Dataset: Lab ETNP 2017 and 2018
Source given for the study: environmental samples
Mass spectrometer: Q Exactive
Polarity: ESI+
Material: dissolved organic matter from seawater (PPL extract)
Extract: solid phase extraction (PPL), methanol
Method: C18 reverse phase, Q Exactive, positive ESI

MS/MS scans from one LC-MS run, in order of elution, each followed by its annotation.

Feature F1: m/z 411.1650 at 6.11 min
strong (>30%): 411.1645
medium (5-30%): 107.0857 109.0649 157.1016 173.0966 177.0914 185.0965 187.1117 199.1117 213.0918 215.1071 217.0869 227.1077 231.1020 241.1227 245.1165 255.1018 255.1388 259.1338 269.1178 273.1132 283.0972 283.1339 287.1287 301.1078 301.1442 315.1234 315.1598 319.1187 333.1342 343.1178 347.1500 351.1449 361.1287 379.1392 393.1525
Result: The ion is C20H27O9+. (p = 1.00).
Peak formulas, by exact mass: 411.1645 C20H27O9+ precursor; 379.1392 C19H23O8+; 361.1287 C19H21O7+; 351.1449 C18H23O7+; 347.1500 C19H23O6+; 343.1178 C19H19O6+; 333.1342 C18H21O6+; 319.1187 C17H19O6+; 315.1598 C19H23O4+; 315.1234 C18H19O5+; 301.1442 C18H21O4+; 301.1078 C17H17O5+; 287.1287 C17H19O4+; 283.1339 C18H19O3+; 283.0972 C17H15O4+; 273.1132 C16H17O4+; 269.1178 C17H17O3+; 259.1338 C16H19O3+; 255.1388 C17H19O2+; 241.1227 C16H17O2+; 231.1020 C14H15O3+; 227.1077 C15H15O2+; 217.0869 C13H13O3+; 215.1071 C14H15O2+; 213.0918 C14H13O2+; 199.1117 C14H15O+; 187.1117 C13H15O+; 185.0965 C13H13O+; 177.0914 C11H13O2+; 173.0966 C12H13O+; 157.1016 C12H13+; 109.0649 C7H9O+; 107.0857 C8H11+

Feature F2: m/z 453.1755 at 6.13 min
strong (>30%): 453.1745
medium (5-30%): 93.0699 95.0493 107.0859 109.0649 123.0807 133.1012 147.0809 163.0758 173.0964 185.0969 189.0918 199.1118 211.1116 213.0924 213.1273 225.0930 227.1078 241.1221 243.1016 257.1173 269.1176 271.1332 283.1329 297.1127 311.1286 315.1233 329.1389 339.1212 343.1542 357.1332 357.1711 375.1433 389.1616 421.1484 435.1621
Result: C22H29O10+; most likely C22H28O10 as [M+H]+. No structure assigned. (p = 0.82).
Peak formulas, by exact mass: 453.1745 C22H29O10+ precursor; 375.1433 C20H23O7+; 357.1711 C21H25O5+; 357.1332 C20H21O6+; 343.1542 C20H23O5+; 329.1389 C19H21O5+; 315.1233 C18H19O5+; 311.1286 C19H19O4+; 283.1329 C18H19O3+; 271.1332 C17H19O3+; 269.1176 C17H17O3+; 257.1173 C16H17O3+; 243.1016 C15H15O3+; 241.1221 C16H17O2+; 227.1078 C15H15O2+; 213.1273 C15H17O+; 211.1116 C15H15O+; 199.1118 C14H15O+; 189.0918 C12H13O2+; 185.0969 C13H13O+; 173.0964 C12H13O+; 163.0758 C10H11O2+; 147.0809 C10H11O+; 133.1012 C10H13+; 123.0807 C8H11O+; 109.0649 C7H9O+; 107.0859 C8H11+; 95.0493 C6H7O+; 93.0699 C7H9+

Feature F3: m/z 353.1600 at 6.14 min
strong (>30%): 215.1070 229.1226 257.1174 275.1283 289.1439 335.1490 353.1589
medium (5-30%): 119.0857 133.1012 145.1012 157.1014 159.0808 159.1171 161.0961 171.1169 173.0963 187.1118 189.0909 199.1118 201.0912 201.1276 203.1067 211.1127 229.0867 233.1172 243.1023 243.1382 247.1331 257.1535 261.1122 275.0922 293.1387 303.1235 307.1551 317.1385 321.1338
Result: The ion is C18H25O7+. (p = 1.00).
Peak formulas, by exact mass: 353.1589 C18H25O7+ precursor; 335.1490 C18H23O6+; 321.1338 C17H21O6+; 317.1385 C18H21O5+; 307.1551 C17H23O5+; 303.1235 C17H19O5+; 293.1387 C16H21O5+; 289.1439 C17H21O4+; 275.1283 C16H19O4+; 275.0922 C15H15O5+; 261.1122 C15H17O4+; 257.1535 C17H21O2+; 257.1174 C16H17O3+; 247.1331 C15H19O3+; 243.1382 C16H19O2+; 243.1023 C15H15O3+; 233.1172 C14H17O3+; 229.1226 C15H17O2+; 215.1070 C14H15O2+; 211.1127 C15H15O+; 203.1067 C13H15O2+; 201.1276 C14H17O+; 201.0912 C13H13O2+; 199.1118 C14H15O+; 189.0909 C12H13O2+; 187.1118 C13H15O+; 173.0963 C12H13O+; 171.1169 C13H15+; 161.0961 C11H13O+; 159.1171 C12H15+; 159.0808 C11H11O+; 157.1014 C12H13+; 145.1012 C11H13+; 133.1012 C10H13+; 119.0857 C9H11+

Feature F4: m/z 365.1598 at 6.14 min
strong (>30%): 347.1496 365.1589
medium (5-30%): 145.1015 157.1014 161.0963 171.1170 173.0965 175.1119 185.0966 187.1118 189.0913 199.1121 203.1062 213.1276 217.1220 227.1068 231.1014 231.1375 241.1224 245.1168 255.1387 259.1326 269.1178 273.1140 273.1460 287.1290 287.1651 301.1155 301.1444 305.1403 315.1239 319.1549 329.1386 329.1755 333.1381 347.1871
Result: The ion is C19H25O7+. (p = 1.00).
Peak formulas, by exact mass: 365.1589 C19H25O7+ precursor; 347.1496 C19H23O6+; 329.1386 C19H21O5+; 319.1549 C18H23O5+; 315.1239 C18H19O5+; 301.1444 C18H21O4+; 287.1651 C18H23O3+; 287.1290 C17H19O4+; 269.1178 C17H17O3+; 259.1326 C16H19O3+; 255.1387 C17H19O2+; 245.1168 C15H17O3+; 241.1224 C16H17O2+; 231.1375 C15H19O2+; 231.1014 C14H15O3+; 227.1068 C15H15O2+; 217.1220 C14H17O2+; 213.1276 C15H17O+; 203.1062 C13H15O2+; 199.1121 C14H15O+; 189.0913 C12H13O2+; 187.1118 C13H15O+; 185.0966 C13H13O+; 175.1119 C12H15O+; 173.0965 C12H13O+; 171.1170 C13H15+; 161.0963 C11H13O+; 157.1014 C12H13+; 145.1015 C11H13+

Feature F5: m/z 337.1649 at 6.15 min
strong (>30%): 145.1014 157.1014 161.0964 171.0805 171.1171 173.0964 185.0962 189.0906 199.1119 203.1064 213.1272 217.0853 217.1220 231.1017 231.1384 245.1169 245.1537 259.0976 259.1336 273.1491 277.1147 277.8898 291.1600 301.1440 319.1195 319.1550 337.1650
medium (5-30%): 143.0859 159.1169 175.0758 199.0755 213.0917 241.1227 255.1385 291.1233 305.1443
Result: The ion is C18H25O6+. (p = 1.00).
Peak formulas, by exact mass: 337.1650 C18H25O6+ precursor; 319.1550 C18H23O5+; 301.1440 C18H21O4+; 291.1600 C17H23O4+; 291.1233 C16H19O5+; 273.1491 C17H21O3+; 259.1336 C16H19O3+; 259.0976 C15H15O4+; 255.1385 C17H19O2+; 245.1537 C16H21O2+; 245.1169 C15H17O3+; 241.1227 C16H17O2+; 231.1384 C15H19O2+; 231.1017 C14H15O3+; 217.1220 C14H17O2+; 217.0853 C13H13O3+; 213.1272 C15H17O+; 203.1064 C13H15O2+; 199.1119 C14H15O+; 189.0906 C12H13O2+; 185.0962 C13H13O+; 175.0758 C11H11O2+; 173.0964 C12H13O+; 171.1171 C13H15+; 171.0805 C12H11O+; 161.0964 C11H13O+; 159.1169 C12H15+; 157.1014 C12H13+; 145.1014 C11H13+; 143.0859 C11H11+

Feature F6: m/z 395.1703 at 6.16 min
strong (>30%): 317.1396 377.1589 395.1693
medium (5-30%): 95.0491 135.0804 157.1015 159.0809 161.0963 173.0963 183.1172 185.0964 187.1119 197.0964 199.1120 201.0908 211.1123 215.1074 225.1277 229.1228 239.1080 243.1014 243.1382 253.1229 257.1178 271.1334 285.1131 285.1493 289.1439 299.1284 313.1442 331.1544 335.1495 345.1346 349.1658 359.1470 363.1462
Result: The ion is C20H27O8+. (p = 1.00).
Peak formulas, by exact mass: 395.1693 C20H27O8+ precursor; 377.1589 C20H25O7+; 349.1658 C19H25O6+; 345.1346 C19H21O6+; 335.1495 C18H23O6+; 331.1544 C19H23O5+; 317.1396 C18H21O5+; 313.1442 C19H21O4+; 299.1284 C18H19O4+; 289.1439 C17H21O4+; 285.1493 C18H21O3+; 285.1131 C17H17O4+; 271.1334 C17H19O3+; 257.1178 C16H17O3+; 253.1229 C17H17O2+; 243.1382 C16H19O2+; 243.1014 C15H15O3+; 229.1228 C15H17O2+; 225.1277 C16H17O+; 215.1074 C14H15O2+; 211.1123 C15H15O+; 201.0908 C13H13O2+; 199.1120 C14H15O+; 197.0964 C14H13O+; 187.1119 C13H15O+; 185.0964 C13H13O+; 183.1172 C14H15+; 173.0963 C12H13O+; 161.0963 C11H13O+; 159.0809 C11H11O+; 157.1015 C12H13+; 135.0804 C9H11O+; 95.0491 C6H7O+

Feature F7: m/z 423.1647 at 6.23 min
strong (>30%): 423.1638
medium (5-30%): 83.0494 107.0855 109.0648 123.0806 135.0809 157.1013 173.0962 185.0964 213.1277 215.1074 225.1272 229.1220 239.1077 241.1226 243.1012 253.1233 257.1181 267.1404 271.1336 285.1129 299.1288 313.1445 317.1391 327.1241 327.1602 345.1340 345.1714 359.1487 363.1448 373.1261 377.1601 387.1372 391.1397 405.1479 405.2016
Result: C21H27O9+; most likely C21H26O9 as [M+H]+. No structure assigned. (p = 0.91).
Peak formulas, by exact mass: 423.1638 C21H27O9+ precursor; 391.1397 C20H23O8+; 377.1601 C20H25O7+; 363.1448 C19H23O7+; 359.1487 C20H23O6+; 345.1340 C19H21O6+; 327.1602 C20H23O4+; 327.1241 C19H19O5+; 317.1391 C18H21O5+; 313.1445 C19H21O4+; 299.1288 C18H19O4+; 285.1129 C17H17O4+; 271.1336 C17H19O3+; 257.1181 C16H17O3+; 253.1233 C17H17O2+; 243.1012 C15H15O3+; 241.1226 C16H17O2+; 239.1077 C16H15O2+; 229.1220 C15H17O2+; 225.1272 C16H17O+; 215.1074 C14H15O2+; 213.1277 C15H17O+; 185.0964 C13H13O+; 173.0962 C12H13O+; 157.1013 C12H13+; 135.0809 C9H11O+; 123.0806 C8H11O+; 109.0648 C7H9O+; 107.0855 C8H11+; 83.0494 C5H7O+

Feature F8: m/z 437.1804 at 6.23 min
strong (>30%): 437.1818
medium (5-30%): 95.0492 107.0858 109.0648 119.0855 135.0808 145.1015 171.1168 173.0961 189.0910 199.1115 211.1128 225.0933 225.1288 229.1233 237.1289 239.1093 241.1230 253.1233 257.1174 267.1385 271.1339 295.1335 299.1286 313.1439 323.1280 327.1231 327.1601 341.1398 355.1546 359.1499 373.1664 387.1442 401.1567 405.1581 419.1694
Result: C22H29O9+; most likely C22H28O9 as [M+H]+. No structure assigned. (p = 0.92).
Peak formulas, by exact mass: 437.1818 C22H29O9+ precursor; 419.1694 C22H27O8+; 387.1442 C21H23O7+; 359.1499 C20H23O6+; 355.1546 C21H23O5+; 341.1398 C20H21O5+; 327.1601 C20H23O4+; 327.1231 C19H19O5+; 323.1280 C20H19O4+; 313.1439 C19H21O4+; 299.1286 C18H19O4+; 295.1335 C19H19O3+; 271.1339 C17H19O3+; 267.1385 C18H19O2+; 257.1174 C16H17O3+; 253.1233 C17H17O2+; 241.1230 C16H17O2+; 229.1233 C15H17O2+; 211.1128 C15H15O+; 199.1115 C14H15O+; 189.0910 C12H13O2+; 173.0961 C12H13O+; 171.1168 C13H15+; 145.1015 C11H13+; 135.0808 C9H11O+; 119.0855 C9H11+; 109.0648 C7H9O+; 107.0858 C8H11+; 95.0492 C6H7O+

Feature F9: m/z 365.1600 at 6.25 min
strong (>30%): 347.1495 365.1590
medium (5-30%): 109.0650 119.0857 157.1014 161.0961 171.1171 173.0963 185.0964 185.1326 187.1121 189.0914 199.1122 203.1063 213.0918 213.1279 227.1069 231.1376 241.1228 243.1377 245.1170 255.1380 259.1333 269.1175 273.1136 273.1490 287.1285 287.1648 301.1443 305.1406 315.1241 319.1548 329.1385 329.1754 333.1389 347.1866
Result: The ion is C19H25O7+. (p = 1.00).
Peak formulas, by exact mass: 365.1590 C19H25O7+ precursor; 347.1495 C19H23O6+; 329.1385 C19H21O5+; 319.1548 C18H23O5+; 315.1241 C18H19O5+; 301.1443 C18H21O4+; 287.1648 C18H23O3+; 287.1285 C17H19O4+; 273.1490 C17H21O3+; 269.1175 C17H17O3+; 259.1333 C16H19O3+; 255.1380 C17H19O2+; 245.1170 C15H17O3+; 243.1377 C16H19O2+; 241.1228 C16H17O2+; 231.1376 C15H19O2+; 227.1069 C15H15O2+; 213.1279 C15H17O+; 213.0918 C14H13O2+; 203.1063 C13H15O2+; 199.1122 C14H15O+; 189.0914 C12H13O2+; 187.1121 C13H15O+; 185.1326 C14H17+; 185.0964 C13H13O+; 173.0963 C12H13O+; 171.1171 C13H15+; 161.0961 C11H13O+; 157.1014 C12H13+; 119.0857 C9H11+; 109.0650 C7H9O+

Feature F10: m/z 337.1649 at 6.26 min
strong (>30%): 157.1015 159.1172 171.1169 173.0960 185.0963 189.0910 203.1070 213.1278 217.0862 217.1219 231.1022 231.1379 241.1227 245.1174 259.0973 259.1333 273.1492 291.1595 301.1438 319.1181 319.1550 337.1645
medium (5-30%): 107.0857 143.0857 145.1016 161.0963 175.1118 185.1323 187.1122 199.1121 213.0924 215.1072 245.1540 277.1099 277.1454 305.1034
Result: C18H25O6+; most likely C18H24O6 as [M+H]+. No structure assigned. (p = 0.88).
Peak formulas, by exact mass: 337.1645 C18H25O6+ precursor; 319.1550 C18H23O5+; 301.1438 C18H21O4+; 291.1595 C17H23O4+; 273.1492 C17H21O3+; 259.1333 C16H19O3+; 259.0973 C15H15O4+; 245.1540 C16H21O2+; 245.1174 C15H17O3+; 241.1227 C16H17O2+; 231.1379 C15H19O2+; 231.1022 C14H15O3+; 217.1219 C14H17O2+; 217.0862 C13H13O3+; 215.1072 C14H15O2+; 213.1278 C15H17O+; 203.1070 C13H15O2+; 199.1121 C14H15O+; 189.0910 C12H13O2+; 187.1122 C13H15O+; 185.1323 C14H17+; 185.0963 C13H13O+; 175.1118 C12H15O+; 173.0960 C12H13O+; 171.1169 C13H15+; 161.0963 C11H13O+; 159.1172 C12H15+; 157.1015 C12H13+; 145.1016 C11H13+; 143.0857 C11H11+; 107.0857 C8H11+

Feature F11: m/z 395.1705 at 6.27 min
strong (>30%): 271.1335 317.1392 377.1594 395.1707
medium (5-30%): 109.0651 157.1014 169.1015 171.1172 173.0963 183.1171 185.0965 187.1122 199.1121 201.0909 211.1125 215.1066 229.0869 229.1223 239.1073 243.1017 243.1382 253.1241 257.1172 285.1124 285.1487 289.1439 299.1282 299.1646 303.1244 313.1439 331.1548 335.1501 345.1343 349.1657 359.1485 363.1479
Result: The ion is C20H27O8+. (p = 1.00).
Peak formulas, by exact mass: 395.1707 C20H27O8+ precursor; 377.1594 C20H25O7+; 359.1485 C20H23O6+; 349.1657 C19H25O6+; 345.1343 C19H21O6+; 335.1501 C18H23O6+; 331.1548 C19H23O5+; 317.1392 C18H21O5+; 313.1439 C19H21O4+; 299.1646 C19H23O3+; 299.1282 C18H19O4+; 289.1439 C17H21O4+; 285.1487 C18H21O3+; 285.1124 C17H17O4+; 271.1335 C17H19O3+; 257.1172 C16H17O3+; 243.1382 C16H19O2+; 243.1017 C15H15O3+; 229.1223 C15H17O2+; 229.0869 C14H13O3+; 215.1066 C14H15O2+; 211.1125 C15H15O+; 201.0909 C13H13O2+; 199.1121 C14H15O+; 187.1122 C13H15O+; 185.0965 C13H13O+; 183.1171 C14H15+; 173.0963 C12H13O+; 171.1172 C13H15+; 169.1015 C13H13+; 157.1014 C12H13+; 109.0651 C7H9O+

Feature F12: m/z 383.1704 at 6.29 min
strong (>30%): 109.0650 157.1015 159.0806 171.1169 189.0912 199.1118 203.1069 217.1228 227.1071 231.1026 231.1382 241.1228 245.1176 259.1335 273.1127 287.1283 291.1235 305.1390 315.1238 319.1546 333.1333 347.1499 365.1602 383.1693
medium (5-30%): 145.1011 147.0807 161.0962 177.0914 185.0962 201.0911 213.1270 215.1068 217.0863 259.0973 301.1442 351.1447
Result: C19H27O8+; most likely C19H26O8 as [M+H]+. No structure assigned. (p = 0.96).
Peak formulas, by exact mass: 383.1693 C19H27O8+ precursor; 365.1602 C19H25O7+; 351.1447 C18H23O7+; 347.1499 C19H23O6+; 333.1333 C18H21O6+; 319.1546 C18H23O5+; 315.1238 C18H19O5+; 305.1390 C17H21O5+; 301.1442 C18H21O4+; 291.1235 C16H19O5+; 287.1283 C17H19O4+; 273.1127 C16H17O4+; 259.1335 C16H19O3+; 245.1176 C15H17O3+; 241.1228 C16H17O2+; 231.1382 C15H19O2+; 231.1026 C14H15O3+; 217.1228 C14H17O2+; 217.0863 C13H13O3+; 215.1068 C14H15O2+; 213.1270 C15H17O+; 203.1069 C13H15O2+; 201.0911 C13H13O2+; 199.1118 C14H15O+; 189.0912 C12H13O2+; 185.0962 C13H13O+; 177.0914 C11H13O2+; 171.1169 C13H15+; 161.0962 C11H13O+; 159.0806 C11H11O+; 157.1015 C12H13+; 147.0807 C10H11O+; 145.1011 C11H13+; 109.0650 C7H9O+

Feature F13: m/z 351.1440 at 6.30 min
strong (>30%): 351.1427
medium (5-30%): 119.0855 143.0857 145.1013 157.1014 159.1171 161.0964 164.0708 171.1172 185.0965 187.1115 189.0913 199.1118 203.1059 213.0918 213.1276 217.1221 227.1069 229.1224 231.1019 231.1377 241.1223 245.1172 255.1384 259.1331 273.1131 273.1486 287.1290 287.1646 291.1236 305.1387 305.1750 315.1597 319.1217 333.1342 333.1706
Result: The ion is C18H23O7+. (p = 1.00).
Peak formulas, by exact mass: 351.1427 C18H23O7+ precursor; 333.1342 C18H21O6+; 305.1387 C17H21O5+; 291.1236 C16H19O5+; 287.1290 C17H19O4+; 273.1486 C17H21O3+; 273.1131 C16H17O4+; 259.1331 C16H19O3+; 255.1384 C17H19O2+; 245.1172 C15H17O3+; 241.1223 C16H17O2+; 231.1377 C15H19O2+; 231.1019 C14H15O3+; 229.1224 C15H17O2+; 227.1069 C15H15O2+; 217.1221 C14H17O2+; 213.1276 C15H17O+; 213.0918 C14H13O2+; 199.1118 C14H15O+; 189.0913 C12H13O2+; 187.1115 C13H15O+; 185.0965 C13H13O+; 171.1172 C13H15+; 161.0964 C11H13O+; 159.1171 C12H15+; 157.1014 C12H13+; 145.1013 C11H13+; 143.0857 C11H11+; 119.0855 C9H11+

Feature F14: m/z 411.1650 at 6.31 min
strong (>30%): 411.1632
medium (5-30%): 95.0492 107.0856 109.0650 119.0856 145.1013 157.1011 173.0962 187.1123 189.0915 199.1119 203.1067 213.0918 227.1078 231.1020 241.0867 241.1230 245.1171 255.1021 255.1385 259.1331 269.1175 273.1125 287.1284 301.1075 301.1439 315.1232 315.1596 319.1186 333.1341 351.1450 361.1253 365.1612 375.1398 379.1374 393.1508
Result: C20H27O9+; most likely C20H26O9 as [M+H]+. No structure assigned. (p = 0.93).
Peak formulas, by exact mass: 411.1632 C20H27O9+ precursor; 365.1612 C19H25O7+; 351.1450 C18H23O7+; 333.1341 C18H21O6+; 319.1186 C17H19O6+; 315.1596 C19H23O4+; 315.1232 C18H19O5+; 301.1439 C18H21O4+; 301.1075 C17H17O5+; 287.1284 C17H19O4+; 273.1125 C16H17O4+; 269.1175 C17H17O3+; 259.1331 C16H19O3+; 255.1385 C17H19O2+; 245.1171 C15H17O3+; 241.1230 C16H17O2+; 231.1020 C14H15O3+; 227.1078 C15H15O2+; 213.0918 C14H13O2+; 203.1067 C13H15O2+; 199.1119 C14H15O+; 189.0915 C12H13O2+; 187.1123 C13H15O+; 173.0962 C12H13O+; 157.1011 C12H13+; 145.1013 C11H13+; 119.0856 C9H11+; 109.0650 C7H9O+; 107.0856 C8H11+; 95.0492 C6H7O+

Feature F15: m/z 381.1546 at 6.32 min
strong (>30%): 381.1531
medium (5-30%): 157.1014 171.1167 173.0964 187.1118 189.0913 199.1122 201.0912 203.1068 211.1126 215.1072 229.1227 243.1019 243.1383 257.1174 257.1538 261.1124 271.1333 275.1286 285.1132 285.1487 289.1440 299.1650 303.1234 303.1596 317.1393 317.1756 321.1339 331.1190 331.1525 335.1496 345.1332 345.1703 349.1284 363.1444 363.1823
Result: The ion is C19H25O8+. (p = 1.00).
Peak formulas, by exact mass: 381.1531 C19H25O8+ precursor; 363.1444 C19H23O7+; 349.1284 C18H21O7+; 345.1332 C19H21O6+; 335.1496 C18H23O6+; 331.1190 C18H19O6+; 321.1339 C17H21O6+; 317.1393 C18H21O5+; 303.1596 C18H23O4+; 303.1234 C17H19O5+; 289.1440 C17H21O4+; 285.1487 C18H21O3+; 285.1132 C17H17O4+; 275.1286 C16H19O4+; 271.1333 C17H19O3+; 261.1124 C15H17O4+; 257.1538 C17H21O2+; 257.1174 C16H17O3+; 243.1383 C16H19O2+; 243.1019 C15H15O3+; 229.1227 C15H17O2+; 215.1072 C14H15O2+; 211.1126 C15H15O+; 203.1068 C13H15O2+; 201.0912 C13H13O2+; 199.1122 C14H15O+; 189.0913 C12H13O2+; 187.1118 C13H15O+; 173.0964 C12H13O+; 171.1167 C13H15+; 157.1014 C12H13+

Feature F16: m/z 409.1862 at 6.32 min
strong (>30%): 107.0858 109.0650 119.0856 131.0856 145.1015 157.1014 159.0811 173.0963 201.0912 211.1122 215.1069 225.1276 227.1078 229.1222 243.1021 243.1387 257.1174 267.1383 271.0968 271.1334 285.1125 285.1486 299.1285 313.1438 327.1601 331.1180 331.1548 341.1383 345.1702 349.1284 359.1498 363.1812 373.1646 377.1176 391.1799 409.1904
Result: C21H29O8+; most likely C21H28O8 as [M+H]+. No structure assigned. (p = 0.93).
Peak formulas, by exact mass: 409.1904 C21H29O8+ precursor; 373.1646 C21H25O6+; 363.1812 C20H27O6+; 359.1498 C20H23O6+; 349.1284 C18H21O7+; 345.1702 C20H25O5+; 341.1383 C20H21O5+; 331.1548 C19H23O5+; 331.1180 C18H19O6+; 327.1601 C20H23O4+; 313.1438 C19H21O4+; 299.1285 C18H19O4+; 285.1486 C18H21O3+; 271.1334 C17H19O3+; 267.1383 C18H19O2+; 257.1174 C16H17O3+; 243.1387 C16H19O2+; 243.1021 C15H15O3+; 229.1222 C15H17O2+; 227.1078 C15H15O2+; 225.1276 C16H17O+; 215.1069 C14H15O2+; 211.1122 C15H15O+; 201.0912 C13H13O2+; 173.0963 C12H13O+; 159.0811 C11H11O+; 157.1014 C12H13+; 145.1015 C11H13+; 131.0856 C10H11+; 119.0856 C9H11+; 109.0650 C7H9O+; 107.0858 C8H11+

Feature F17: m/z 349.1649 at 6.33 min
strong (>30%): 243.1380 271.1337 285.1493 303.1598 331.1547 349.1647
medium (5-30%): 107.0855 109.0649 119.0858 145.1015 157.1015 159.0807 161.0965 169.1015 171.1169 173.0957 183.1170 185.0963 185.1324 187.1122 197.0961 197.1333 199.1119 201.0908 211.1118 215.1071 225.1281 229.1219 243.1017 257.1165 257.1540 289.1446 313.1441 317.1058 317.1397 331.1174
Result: The ion is C19H25O6+. (p = 1.00).
Peak formulas, by exact mass: 349.1647 C19H25O6+ precursor; 331.1547 C19H23O5+; 317.1397 C18H21O5+; 313.1441 C19H21O4+; 303.1598 C18H23O4+; 289.1446 C17H21O4+; 285.1493 C18H21O3+; 271.1337 C17H19O3+; 257.1540 C17H21O2+; 243.1380 C16H19O2+; 243.1017 C15H15O3+; 229.1219 C15H17O2+; 225.1281 C16H17O+; 215.1071 C14H15O2+; 211.1118 C15H15O+; 201.0908 C13H13O2+; 199.1119 C14H15O+; 197.1333 C15H17+; 197.0961 C14H13O+; 187.1122 C13H15O+; 185.1324 C14H17+; 185.0963 C13H13O+; 183.1170 C14H15+; 173.0957 C12H13O+; 171.1169 C13H15+; 169.1015 C13H13+; 161.0965 C11H13O+; 159.0807 C11H11O+; 157.1015 C12H13+; 145.1015 C11H13+; 119.0858 C9H11+; 109.0649 C7H9O+; 107.0855 C8H11+

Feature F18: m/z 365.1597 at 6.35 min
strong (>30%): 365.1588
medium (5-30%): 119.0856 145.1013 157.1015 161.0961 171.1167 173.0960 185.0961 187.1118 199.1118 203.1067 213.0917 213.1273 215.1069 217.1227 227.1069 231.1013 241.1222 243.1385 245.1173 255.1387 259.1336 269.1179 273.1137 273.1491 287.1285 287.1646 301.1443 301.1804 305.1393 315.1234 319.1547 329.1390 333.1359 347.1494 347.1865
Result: The ion is C19H25O7+. (p = 1.00).
Peak formulas, by exact mass: 365.1588 C19H25O7+ precursor; 347.1494 C19H23O6+; 329.1390 C19H21O5+; 319.1547 C18H23O5+; 315.1234 C18H19O5+; 305.1393 C17H21O5+; 301.1443 C18H21O4+; 287.1646 C18H23O3+; 287.1285 C17H19O4+; 273.1491 C17H21O3+; 269.1179 C17H17O3+; 259.1336 C16H19O3+; 255.1387 C17H19O2+; 245.1173 C15H17O3+; 243.1385 C16H19O2+; 241.1222 C16H17O2+; 231.1013 C14H15O3+; 227.1069 C15H15O2+; 217.1227 C14H17O2+; 215.1069 C14H15O2+; 213.1273 C15H17O+; 213.0917 C14H13O2+; 203.1067 C13H15O2+; 199.1118 C14H15O+; 187.1118 C13H15O+; 185.0961 C13H13O+; 173.0960 C12H13O+; 171.1167 C13H15+; 161.0961 C11H13O+; 157.1015 C12H13+; 145.1013 C11H13+; 119.0856 C9H11+
